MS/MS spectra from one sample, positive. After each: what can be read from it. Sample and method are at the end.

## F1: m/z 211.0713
    81.034|7.4 C5H5O+
    87.055|23.6 C3H7N2O+
    95.049|8.4 C6H7O+
    96.044|13.0 C5H6NO+
    108.044|21.5 C6H6NO+
    122.060|20.8 C7H8NO+ loss of C2H3NO3
    152.034|16.6 C7H6NO3+ loss of C2H5NO
    165.066|10.8 C8H9N2O2+ loss of CH2O2
    166.050|17.4 C8H8NO3+ loss of CH3NO
    187.917|14.0
    194.045|34.7 C9H8NO4+ loss of NH3
    205.928|8.3
    211.072|100.0 C9H11N2O4+ (precursor)
Composition C9H11N2O4+; not identified further. Confidence 0.99. Collision energy 30.

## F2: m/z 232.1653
    84.081|100.0 C5H10N+
    86.060|26.7 C4H8NO+
    129.102|37.9 C6H13N2O+
    130.086|43.6 C6H12NO2+
    147.113|73.4 C6H15N2O2+ loss of C4H7NO
    186.009|15.2
    189.009|8.0
    197.128|6.6
    198.112|5.6
    214.155|7.7 C10H20N3O2+ loss of H2O
    215.139|4.7 C10H19N2O3+ loss of NH3
    226.844|10.1
    232.166|27.5 C10H22N3O3+ (precursor)
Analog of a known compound (NC(CCCCNC(=O)CCC(N)C(=O)O)C(=O)O); mass difference -43.9898, -CO2. That gives C10H21N3O3 ([M+H]+). The formula is firmer than the structure. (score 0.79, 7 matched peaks). Collision energy 30.

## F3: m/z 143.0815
    96.068|2.4
    97.076|6.8 C5H9N2+ loss of CH2O2
    125.071|75.3 C6H9N2O+ loss of H2O
    143.082|100.0 C6H11N2O2+ (precursor)
Composition C6H11N2O2+; not identified further. Confidence 1.00. Collision energy 30.
